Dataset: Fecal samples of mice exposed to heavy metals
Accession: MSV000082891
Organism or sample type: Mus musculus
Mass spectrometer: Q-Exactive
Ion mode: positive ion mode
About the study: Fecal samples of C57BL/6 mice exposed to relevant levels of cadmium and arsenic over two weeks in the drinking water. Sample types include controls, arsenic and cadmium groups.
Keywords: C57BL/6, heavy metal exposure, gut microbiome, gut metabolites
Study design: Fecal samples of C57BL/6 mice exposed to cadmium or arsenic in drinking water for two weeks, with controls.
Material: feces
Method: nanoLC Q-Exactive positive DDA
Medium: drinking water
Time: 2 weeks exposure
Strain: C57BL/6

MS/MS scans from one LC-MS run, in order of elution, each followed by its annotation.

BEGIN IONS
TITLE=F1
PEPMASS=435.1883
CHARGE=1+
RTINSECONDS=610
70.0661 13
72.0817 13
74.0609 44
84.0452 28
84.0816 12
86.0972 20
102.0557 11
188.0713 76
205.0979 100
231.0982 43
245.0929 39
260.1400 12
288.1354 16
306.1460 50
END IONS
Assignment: C20H27N4O7+; most likely C20H26N4O7 as [M+H]+. No structure assigned. Estimated probability 0.98.
Ranked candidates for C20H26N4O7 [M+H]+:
  CC(O)C(NC(=O)C(N)CCC(=O)O)C(=O)NC(Cc1c[nH]c2ccccc12)C(=O)O 0.07
  CC(O)C(NC(=O)CCC(N)C(=O)O)C(=O)NC(Cc1c[nH]c2ccccc12)C(=O)O (in silico) 0.05
  CC(O)C(N)C(=O)NC(CCC(=O)O)C(=O)NC(Cc1c[nH]c2ccccc12)C(=O)O 0.04
  not listed 0.84
Peak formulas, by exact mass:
  306.1460 = C15H20N3O4+
  288.1354 = C15H18N3O3+
  260.1400 = C14H18N3O2+
  245.0929 = C13H13N2O3+
  231.0982 = C9H15N2O5+
  205.0979 = C11H13N2O2+
  188.0713 = C11H10NO2+
  102.0557 = C4H8NO2+
  86.0972 = C5H12N+
  84.0816 = C5H10N+
  84.0452 = C4H6NO+
  74.0609 = C3H8NO+
  72.0817 = C4H10N+
  70.0661 = C4H8N+

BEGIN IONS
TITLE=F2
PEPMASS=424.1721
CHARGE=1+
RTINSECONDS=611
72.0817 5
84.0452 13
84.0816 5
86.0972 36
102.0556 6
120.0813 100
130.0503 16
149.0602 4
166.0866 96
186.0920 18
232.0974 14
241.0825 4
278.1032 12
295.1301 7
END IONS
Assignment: C19H26N3O8+; most likely C19H25N3O8 as [M+H]+. No structure assigned. Estimated probability 0.98.
Ranked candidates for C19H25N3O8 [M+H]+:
  NC(CCC(=O)NC(CCC(=O)NC(Cc1ccccc1)C(=O)O)C(=O)O)C(=O)O (in silico) 0.17
  NC(CCC(=O)NC(CCC(=O)O)C(=O)NC(Cc1ccccc1)C(=O)O)C(=O)O (in silico) 0.03
  not listed 0.80
Peak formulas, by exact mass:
  295.1301 = C14H19N2O5+
  278.1032 = C14H16NO5+
  241.0825 = C10H13N2O5+
  232.0974 = C13H14NO3+
  186.0920 = C12H12NO+
  166.0866 = C9H12NO2+
  149.0602 = C9H9O2+
  130.0503 = C5H8NO3+
  120.0813 = C8H10N+
  102.0556 = C4H8NO2+
  86.0972 = C5H12N+
  84.0816 = C5H10N+
  84.0452 = C4H6NO+
  72.0817 = C4H10N+

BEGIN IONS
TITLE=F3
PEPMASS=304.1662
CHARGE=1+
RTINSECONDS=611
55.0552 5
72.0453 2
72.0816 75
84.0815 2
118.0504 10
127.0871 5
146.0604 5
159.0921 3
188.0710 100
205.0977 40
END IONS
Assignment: [M+H]+, C16H21N3O3, c12ccccc1[nH]cc2CC(NC(=O)C(N)C(C)C)C(=O)O, Val-trp [level 2].
Peak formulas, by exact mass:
  205.0977 = C11H13N2O2+ loss of C5H9NO
  188.0710 = C11H10NO2+
  159.0921 = C10H11N2+ tryptophan immonium
  146.0604 = C9H8NO+
  127.0871 = C6H11N2O+
  84.0815 = C5H10N+
  72.0816 = C4H10N+ valine immonium
  55.0552 = C4H7+

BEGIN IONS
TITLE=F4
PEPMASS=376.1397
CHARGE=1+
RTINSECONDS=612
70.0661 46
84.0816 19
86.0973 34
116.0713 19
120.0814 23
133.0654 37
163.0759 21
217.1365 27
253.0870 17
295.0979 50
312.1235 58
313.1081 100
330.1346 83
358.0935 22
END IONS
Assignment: C19H22NO7+; most likely C19H21NO7 as [M+H]+. No structure assigned. Estimated probability 0.94.
Peak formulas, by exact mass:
  330.1346 = C18H20NO5+ loss of CH2O2
  313.1081 = C18H17O5+ loss of CH5NO2
  312.1235 = C18H18NO4+ loss of CH2O2 + H2O
  295.0979 = C18H15O4+ loss of CH7NO3
  253.0870 = C16H13O3+
  163.0759 = C10H11O2+
  133.0654 = C9H9O+
  120.0814 = C8H10N+
  116.0713 = C5H10NO2+
  86.0973 = C5H12N+
  84.0816 = C5H10N+
  70.0661 = C4H8N+

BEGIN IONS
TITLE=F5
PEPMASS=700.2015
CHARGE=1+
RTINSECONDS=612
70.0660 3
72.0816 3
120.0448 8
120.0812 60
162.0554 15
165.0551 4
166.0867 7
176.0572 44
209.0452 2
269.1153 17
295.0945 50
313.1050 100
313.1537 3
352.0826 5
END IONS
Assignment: Unknown.

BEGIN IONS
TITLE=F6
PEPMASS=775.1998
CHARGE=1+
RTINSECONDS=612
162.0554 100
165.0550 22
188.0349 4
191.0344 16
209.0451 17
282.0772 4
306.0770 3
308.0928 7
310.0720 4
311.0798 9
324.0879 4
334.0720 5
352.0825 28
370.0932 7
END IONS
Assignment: No confident match or formula.

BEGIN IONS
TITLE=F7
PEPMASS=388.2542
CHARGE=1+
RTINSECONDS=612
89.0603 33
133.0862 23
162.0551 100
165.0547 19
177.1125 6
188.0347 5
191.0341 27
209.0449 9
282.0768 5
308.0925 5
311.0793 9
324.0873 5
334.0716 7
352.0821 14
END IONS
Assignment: The ion is C16H38NO9+. Estimated probability 0.99.
Peak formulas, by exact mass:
  177.1125 = C8H17O4+
  165.0547 = C9H9O3+
  162.0551 = C9H8NO2+
  133.0862 = C6H13O3+
  89.0603 = C4H9O2+

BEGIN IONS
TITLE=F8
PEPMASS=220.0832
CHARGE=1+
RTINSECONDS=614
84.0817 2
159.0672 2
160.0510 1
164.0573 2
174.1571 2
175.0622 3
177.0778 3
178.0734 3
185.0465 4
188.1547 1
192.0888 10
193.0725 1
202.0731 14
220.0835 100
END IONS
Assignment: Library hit: Nc1nc(=O)c2nc(C(=O)CC)cnc2[nH]1; C9H9N5O2; [M+H]+.
Peak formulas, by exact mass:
  220.0835 = C9H10N5O2+ (precursor)
  202.0731 = C9H8N5O+ loss of H2O
  193.0725 = C8H9N4O2+ loss of HCN
  192.0888 = C8H10N5O+ loss of CO
  185.0465 = C9H5N4O+ loss of H2O + NH3
  178.0734 = C7H8N5O+ loss of C2H2O
  177.0778 = C8H9N4O+ loss of HNCO
  175.0622 = C8H7N4O+ loss of CH3NO
  164.0573 = C6H6N5O+ loss of C3H4O
  160.0510 = C8H6N3O+ loss of CH4N2O
  159.0672 = C8H7N4+ loss of CH3NO2

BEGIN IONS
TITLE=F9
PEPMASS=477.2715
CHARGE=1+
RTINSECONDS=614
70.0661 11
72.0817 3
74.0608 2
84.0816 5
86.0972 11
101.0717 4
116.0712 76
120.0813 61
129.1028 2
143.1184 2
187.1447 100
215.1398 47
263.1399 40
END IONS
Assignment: C24H37N4O6+; most likely C24H36N4O6 as [M+H]+. No structure assigned. Estimated probability 0.99.
Ranked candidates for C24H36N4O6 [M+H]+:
  CCC(C)C(NC(=O)C(N)C(C)O)C(=O)NC(Cc1ccccc1)C(=O)N1CCCC1C(=O)O (in silico) 0.19
  CC(C)CC(NC(=O)C(N)C(C)O)C(=O)NC(Cc1ccccc1)C(=O)N1CCCC1C(=O)O (in silico) 0.03
  not listed 0.78
Peak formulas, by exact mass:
  263.1399 = C14H19N2O3+
  215.1398 = C10H19N2O3+
  187.1447 = C9H19N2O2+
  120.0813 = C8H10N+
  116.0712 = C5H10NO2+
  101.0717 = C4H9N2O+
  86.0972 = C5H12N+
  84.0816 = C5H10N+
  70.0661 = C4H8N+

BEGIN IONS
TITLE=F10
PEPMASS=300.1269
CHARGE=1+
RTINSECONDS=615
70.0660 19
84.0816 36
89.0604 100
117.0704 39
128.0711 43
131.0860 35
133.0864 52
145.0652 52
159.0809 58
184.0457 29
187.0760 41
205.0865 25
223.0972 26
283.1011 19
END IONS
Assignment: Formula only (level 4): ion C14H22NO4S+; adduct uncertain.
Peak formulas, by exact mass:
  283.1011 = C14H19O4S+ loss of NH3
  223.0972 = C12H15O4+ loss of C2H7NS
  205.0865 = C12H13O3+ loss of C2H9NOS
  187.0760 = C12H11O2+
  159.0809 = C11H11O+
  145.0652 = C10H9O+
  131.0860 = C10H11+
  128.0711 = C6H10NO2+
  117.0704 = C9H9+
  84.0816 = C5H10N+
  70.0660 = C4H8N+

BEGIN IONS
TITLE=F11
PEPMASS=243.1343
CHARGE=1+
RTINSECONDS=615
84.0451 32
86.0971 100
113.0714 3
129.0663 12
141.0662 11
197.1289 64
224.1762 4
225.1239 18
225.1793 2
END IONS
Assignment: C11H19N2O4+; most likely C11H18N2O4 as [M+H]+. No structure assigned. Estimated probability 0.84.
Ranked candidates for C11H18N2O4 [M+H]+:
  3-(5-butan-2-yl-3,6-dioxopiperazin-2-yl)propanoic acid, CCC(C)C1NC(=O)C(CCC(=O)O)NC1=O 0.07
  PyroglutamylIsoleucine, CCC(C)C(NC(=O)C1CCC(=O)N1)C(=O)O 0.06
  Pyroglutamylleucine, CC(C)CC(NC(=O)C1CCC(=O)N1)C(=O)O 0.05
  not listed 0.82
Peak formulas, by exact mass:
  225.1239 = C11H17N2O3+ loss of H2O
  197.1289 = C10H17N2O2+ loss of CH2O2
  141.0662 = C6H9N2O2+
  129.0663 = C5H9N2O2+
  86.0971 = C5H12N+
  84.0451 = C4H6NO+

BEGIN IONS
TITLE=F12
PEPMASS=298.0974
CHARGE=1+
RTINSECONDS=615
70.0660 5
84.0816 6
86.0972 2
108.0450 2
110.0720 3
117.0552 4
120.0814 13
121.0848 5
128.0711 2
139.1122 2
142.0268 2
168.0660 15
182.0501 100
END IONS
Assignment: C11H16N5O3S+; most likely C11H15N5O3S as [M+H]+. No structure assigned. Estimated probability 0.93.
Peak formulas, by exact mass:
  182.0501 = C6H8N5S+
  168.0660 = C8H10NO3+
  120.0814 = C8H10N+
  84.0816 = C5H10N+
  70.0660 = C4H8N+
